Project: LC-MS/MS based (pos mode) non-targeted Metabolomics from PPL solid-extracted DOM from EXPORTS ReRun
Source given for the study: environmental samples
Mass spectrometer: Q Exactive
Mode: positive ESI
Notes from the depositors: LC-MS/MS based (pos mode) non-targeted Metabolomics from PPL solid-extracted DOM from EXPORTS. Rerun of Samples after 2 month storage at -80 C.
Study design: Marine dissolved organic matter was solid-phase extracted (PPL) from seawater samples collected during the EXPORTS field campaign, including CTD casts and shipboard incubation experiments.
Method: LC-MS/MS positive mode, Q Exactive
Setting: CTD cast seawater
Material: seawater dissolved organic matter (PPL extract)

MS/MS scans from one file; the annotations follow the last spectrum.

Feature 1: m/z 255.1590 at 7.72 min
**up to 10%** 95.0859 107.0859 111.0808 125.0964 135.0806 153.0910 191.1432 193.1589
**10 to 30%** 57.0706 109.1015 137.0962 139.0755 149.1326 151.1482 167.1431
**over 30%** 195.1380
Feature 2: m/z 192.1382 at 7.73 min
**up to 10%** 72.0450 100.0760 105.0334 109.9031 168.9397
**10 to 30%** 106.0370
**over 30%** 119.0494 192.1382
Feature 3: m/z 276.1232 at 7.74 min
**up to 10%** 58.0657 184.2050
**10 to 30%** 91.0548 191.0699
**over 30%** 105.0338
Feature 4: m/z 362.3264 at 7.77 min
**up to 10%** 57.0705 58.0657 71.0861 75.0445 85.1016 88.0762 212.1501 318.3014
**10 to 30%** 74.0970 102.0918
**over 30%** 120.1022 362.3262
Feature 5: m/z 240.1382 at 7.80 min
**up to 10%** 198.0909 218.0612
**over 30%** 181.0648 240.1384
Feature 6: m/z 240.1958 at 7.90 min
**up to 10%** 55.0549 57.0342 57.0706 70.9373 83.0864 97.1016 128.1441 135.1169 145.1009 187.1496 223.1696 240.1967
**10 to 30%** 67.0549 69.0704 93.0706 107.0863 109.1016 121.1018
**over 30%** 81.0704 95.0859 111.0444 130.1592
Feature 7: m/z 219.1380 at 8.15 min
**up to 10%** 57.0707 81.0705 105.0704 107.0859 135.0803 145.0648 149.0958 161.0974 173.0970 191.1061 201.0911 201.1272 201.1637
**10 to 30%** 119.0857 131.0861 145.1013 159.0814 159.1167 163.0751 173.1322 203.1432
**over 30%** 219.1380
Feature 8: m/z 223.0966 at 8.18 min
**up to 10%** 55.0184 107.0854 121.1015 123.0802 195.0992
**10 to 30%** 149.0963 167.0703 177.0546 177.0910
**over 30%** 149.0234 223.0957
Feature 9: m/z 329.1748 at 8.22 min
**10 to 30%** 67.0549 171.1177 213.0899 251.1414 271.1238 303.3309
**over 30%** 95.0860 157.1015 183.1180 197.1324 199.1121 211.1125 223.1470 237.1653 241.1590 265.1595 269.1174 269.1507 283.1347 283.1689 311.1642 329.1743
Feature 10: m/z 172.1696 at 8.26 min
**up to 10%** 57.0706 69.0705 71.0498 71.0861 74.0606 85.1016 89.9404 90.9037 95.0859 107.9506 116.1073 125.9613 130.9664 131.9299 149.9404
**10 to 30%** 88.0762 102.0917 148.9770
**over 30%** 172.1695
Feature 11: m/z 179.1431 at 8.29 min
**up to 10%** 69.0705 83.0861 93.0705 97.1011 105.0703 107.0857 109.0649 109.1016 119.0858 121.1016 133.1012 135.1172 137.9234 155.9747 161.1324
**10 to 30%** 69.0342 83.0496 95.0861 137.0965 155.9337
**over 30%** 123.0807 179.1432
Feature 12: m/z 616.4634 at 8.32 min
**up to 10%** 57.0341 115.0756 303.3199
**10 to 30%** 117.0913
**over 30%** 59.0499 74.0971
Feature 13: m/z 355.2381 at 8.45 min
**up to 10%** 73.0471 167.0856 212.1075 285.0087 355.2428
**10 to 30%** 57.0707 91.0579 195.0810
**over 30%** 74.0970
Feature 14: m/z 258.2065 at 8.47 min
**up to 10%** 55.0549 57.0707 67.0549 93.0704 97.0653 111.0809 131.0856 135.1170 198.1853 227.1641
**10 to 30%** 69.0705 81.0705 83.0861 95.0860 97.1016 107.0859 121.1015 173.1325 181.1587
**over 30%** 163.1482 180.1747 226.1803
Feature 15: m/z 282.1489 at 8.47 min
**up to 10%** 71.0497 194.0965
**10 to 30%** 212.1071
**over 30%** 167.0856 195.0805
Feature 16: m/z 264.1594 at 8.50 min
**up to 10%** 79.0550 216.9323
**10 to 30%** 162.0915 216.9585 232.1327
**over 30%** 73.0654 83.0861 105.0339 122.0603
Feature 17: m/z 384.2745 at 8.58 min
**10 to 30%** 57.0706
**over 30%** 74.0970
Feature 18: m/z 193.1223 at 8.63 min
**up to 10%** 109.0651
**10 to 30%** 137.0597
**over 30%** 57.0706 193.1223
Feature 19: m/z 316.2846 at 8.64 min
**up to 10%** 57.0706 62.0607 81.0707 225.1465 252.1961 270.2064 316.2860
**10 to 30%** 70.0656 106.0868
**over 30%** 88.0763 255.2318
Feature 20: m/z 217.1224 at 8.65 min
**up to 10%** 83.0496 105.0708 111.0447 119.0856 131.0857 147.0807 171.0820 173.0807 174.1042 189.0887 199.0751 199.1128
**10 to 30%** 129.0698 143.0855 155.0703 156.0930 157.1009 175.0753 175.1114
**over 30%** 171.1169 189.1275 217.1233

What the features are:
1 (255.1590): Composition C14H23O4+; not identified further. (p = 0.99).
Fragment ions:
  195.1380 C12H19O2+
  193.1589 C13H21O+
  191.1432 C13H19O+
  167.1431 C11H19O+
  153.0910 C9H13O2+
  151.1482 C11H19+
  149.1326 C11H17+
  139.0755 C8H11O2+
  137.0962 C9H13O+
  135.0806 C9H11O+
  125.0964 C8H13O+
  111.0808 C7H11O+
  109.1015 C8H13+
  107.0859 C8H11+
  95.0859 C7H11+
  57.0706 C4H9+
2 (192.1382): Composition C12H18NO+; not identified further. Class: Benzene and substituted derivatives.
Fragment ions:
  192.1382 C12H18NO+ (precursor)
  119.0494 C8H7O+
  105.0334 C7H5O+
  100.0760 C5H10NO+
  72.0450 C3H6NO+
3 (276.1232): Composition C15H18NO4+; not identified further. (p = 0.99).
Fragment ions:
  191.0699 C11H11O3+
  105.0338 C7H5O+
  91.0548 C7H7+
  58.0657 C3H8N+
4 (362.3264): Composition C20H44NO4+; not identified further. Class: Organonitrogen compounds.
Fragment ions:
  362.3262 C20H44NO4+ (precursor)
  318.3014 C18H40NO3+
  120.1022 C5H14NO2+
  102.0918 C5H12NO+
  88.0762 C4H10NO+
  85.1016 C6H13+
  75.0445 C3H7O2+
  74.0970 C4H12N+
  71.0861 C5H11+
  58.0657 C3H8N+
  57.0705 C4H9+
5 (240.1382): Composition C16H18NO+; not identified further.
Fragment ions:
  240.1384 C16H18NO+ (precursor)
  198.0909 C13H12NO+
  181.0648 C13H9O+
6 (240.1958): Composition C14H26NO2+; not identified further.
Fragment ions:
  240.1967 C14H26NO2+ (precursor)
  223.1696 C14H23O2+
  187.1496 C14H19+
  145.1009 C11H13+
  135.1169 C10H15+
  121.1018 C9H13+
  111.0444 C6H7O2+
  109.1016 C8H13+
  107.0863 C8H11+
  97.1016 C7H13+
  95.0859 C7H11+
  93.0706 C7H9+
  83.0864 C6H11+
  81.0704 C6H9+
  69.0704 C5H9+
  67.0549 C5H7+
  57.0706 C4H9+
  57.0342 C3H5O+
  55.0549 C4H7+
7 (219.1380): Composition C14H19O2+; not identified further. (p = 1.00).
Fragment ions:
  219.1380 C14H19O2+ (precursor)
  201.1272 C14H17O+
  173.1322 C13H17+
  173.0970 C12H13O+
  163.0751 C10H11O2+
  161.0974 C11H13O+
  159.1167 C12H15+
  159.0814 C11H11O+
  149.0958 C10H13O+
  145.1013 C11H13+
  145.0648 C10H9O+
  135.0803 C9H11O+
  131.0861 C10H11+
  119.0857 C9H11+
  107.0859 C8H11+
  105.0704 C8H9+
  81.0705 C6H9+
  57.0707 C4H9+
8 (223.0966): Likely formula C12H14O4 ([M+H]+, ion C12H15O4+). (p = 0.77).
Fragment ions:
  223.0957 C12H15O4+ (precursor)
  177.0910 C11H13O2+
  177.0546 C10H9O3+
  167.0703 C9H11O3+
  149.0963 C10H13O+
  149.0234 C8H5O3+
  123.0802 C8H11O+
  121.1015 C9H13+
  107.0854 C8H11+
  55.0184 C3H3O+
9 (329.1748): Composition C20H25O4+; not identified further. (p = 1.00).
Possible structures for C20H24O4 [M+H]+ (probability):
  Bharangin, CC(C)C1=CC2=CC=C3C(C)(C)CC(=O)OC3(C)CC2=C(O)C1=O 0.08
  Pallavicinolide A, C=CC1C(C)(C)C(=O)C2CC=C3C(=O)OC4C3C2C1(C)C4C(C)=O 0.04
  none of these 0.88
Fragment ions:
  329.1743 C20H25O4+ (precursor)
  311.1642 C20H23O3+
  269.1174 C17H17O3+
  265.1595 C19H21O+
  241.1590 C17H21O+
  237.1653 C18H21+
  211.1125 C15H15O+
  199.1121 C14H15O+
  197.1324 C15H17+
  183.1180 C14H15+
  171.1177 C13H15+
  157.1015 C12H13+
  95.0860 C7H11+
  67.0549 C5H7+
10 (172.1696): Likely formula C10H21NO ([M+H]+, ion C10H22NO+). Class: Fatty Acyls. (p = 0.99).
Possible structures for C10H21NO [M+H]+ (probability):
  Decanamide, CCCCCCCCCC(N)=O 0.49
  none of these 0.51
Fragment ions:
  172.1695 C10H22NO+ (precursor)
  116.1073 C6H14NO+
  102.0917 C5H12NO+
  95.0859 C7H11+
  88.0762 C4H10NO+
  85.1016 C6H13+
  74.0606 C3H8NO+
  71.0861 C5H11+
  71.0498 C4H7O+
  69.0705 C5H9+
  57.0706 C4H9+
11 (179.1431): Likely formula C12H18O ([M+H]+, ion C12H19O+). (p = 0.94).
Fragment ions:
  179.1432 C12H19O+ (precursor)
  161.1324 C12H17+
  137.0965 C9H13O+
  135.1172 C10H15+
  133.1012 C10H13+
  123.0807 C8H11O+
  121.1016 C9H13+
  119.0858 C9H11+
  109.1016 C8H13+
  109.0649 C7H9O+
  107.0857 C8H11+
  105.0703 C8H9+
  97.1011 C7H13+
  95.0861 C7H11+
  93.0705 C7H9+
  83.0861 C6H11+
  83.0496 C5H7O+
  69.0705 C5H9+
  69.0342 C4H5O+
12 (616.4634): Composition C30H66NO11+; not identified further. Class: Organooxygen compounds.
Fragment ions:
  117.0913 C6H13O2+
  115.0756 C6H11O2+
  59.0499 C3H7O+
  57.0341 C3H5O+
13 (355.2381): Composition C22H31N2O2+; not identified further.
Fragment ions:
  355.2428 C22H31N2O2+ (precursor)
  212.1075 C14H14NO+
  195.0810 C14H11O+
  167.0856 C13H11+
  74.0970 C4H12N+
  57.0707 C4H9+
14 (258.2065): Likely formula C14H27NO3 ([M+H]+, ion C14H28NO3+). Class: Fatty Acyls.
Possible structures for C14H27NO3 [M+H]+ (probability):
  COC(=O)CCCCCCCCCCCC(N)=O (in silico) 0.09
  14-amino-14-oxotetradecanoic acid, NC(=O)CCCCCCCCCCCCC(=O)O (in silico) 0.03
  none of these 0.88
Fragment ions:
  227.1641 C13H23O3+
  226.1803 C13H24NO2+
  198.1853 C12H24NO+
  181.1587 C12H21O+
  180.1747 C12H22N+
  173.1325 C13H17+
  163.1482 C12H19+
  135.1170 C10H15+
  131.0856 C10H11+
  121.1015 C9H13+
  111.0809 C7H11O+
  107.0859 C8H11+
  97.1016 C7H13+
  97.0653 C6H9O+
  95.0860 C7H11+
  93.0704 C7H9+
  83.0861 C6H11+
  81.0705 C6H9+
  69.0705 C5H9+
  67.0549 C5H7+
  57.0707 C4H9+
  55.0549 C4H7+
15 (282.1489): Likely formula C18H19NO2 ([M+H]+, ion C18H20NO2+).
Possible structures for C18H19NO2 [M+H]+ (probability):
  CCCC(=O)NC(C(=O)c1ccccc1)c1ccccc1 (in silico) 0.07
  2-methyl-N-(2-oxo-1,2-diphenylethyl)propanamide, CC(C)C(=O)NC(C(=O)c1ccccc1)c1ccccc1 0.05
  none of these 0.88
Fragment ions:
  212.1071 C14H14NO+
  195.0805 C14H11O+
  194.0965 C14H12N+
  167.0856 C13H11+
  71.0497 C4H7O+
16 (264.1594): Likely formula C15H21NO3 ([M+H]+, ion C15H22NO3+). Class: Benzene and substituted derivatives. (p = 0.99).
Possible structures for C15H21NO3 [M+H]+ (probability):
  COC(=O)C(C)(C)C(C)(C)NC(=O)c1ccccc1 (in silico) 0.19
  none of these 0.81
Fragment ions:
  162.0915 C10H12NO+
  122.0603 C7H8NO+
  105.0339 C7H5O+
  83.0861 C6H11+
  79.0550 C6H7+
  73.0654 C4H9O+
17 (384.2745): Composition C21H38NO5+; not identified further.
Fragment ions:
  74.0970 C4H12N+
  57.0706 C4H9+
18 (193.1223): Likely formula C12H16O2 ([M+H]+, ion C12H17O2+). Class: Benzene and substituted derivatives.
Possible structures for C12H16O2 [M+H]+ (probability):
  3-tert-butyl-4-methoxybenzaldehyde, COc1ccc(C=O)cc1C(C)(C)C 0.10
  5-tert-butyl-2-methoxybenzaldehyde, COc1ccc(C(C)(C)C)cc1C=O 0.05
  none of these 0.85
Fragment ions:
  193.1223 C12H17O2+ (precursor)
  137.0597 C8H9O2+
  109.0651 C7H9O+
  57.0706 C4H9+
19 (316.2846): Likely formula C18H37NO3 ([M+H]+, ion C18H38NO3+). Class: Fatty Acyls.
Possible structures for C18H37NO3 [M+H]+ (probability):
  N,N-bis(2-hydroxyethyl)tetradecanamide, CCCCCCCCCCCCCC(=O)N(CCO)CCO 0.56
  none of these 0.44
Fragment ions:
  316.2860 C18H38NO3+ (precursor)
  255.2318 C16H31O2+
  106.0868 C4H12NO2+
  88.0763 C4H10NO+
  81.0707 C6H9+
  70.0656 C4H8N+
  62.0607 C2H8NO+
  57.0706 C4H9+
20 (217.1224): Composition C14H17O2+; not identified further. (p = 1.00).
Fragment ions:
  217.1233 C14H17O2+ (precursor)
  199.1128 C14H15O+
  189.1275 C13H17O+
  175.1114 C12H15O+
  175.0753 C11H11O2+
  171.1169 C13H15+
  157.1009 C12H13+
  156.0930 C12H12+•
  147.0807 C10H11O+
  143.0855 C11H11+
  131.0857 C10H11+
  129.0698 C10H9+
  119.0856 C9H11+
  111.0447 C6H7O2+
  105.0708 C8H9+
  83.0496 C5H7O+
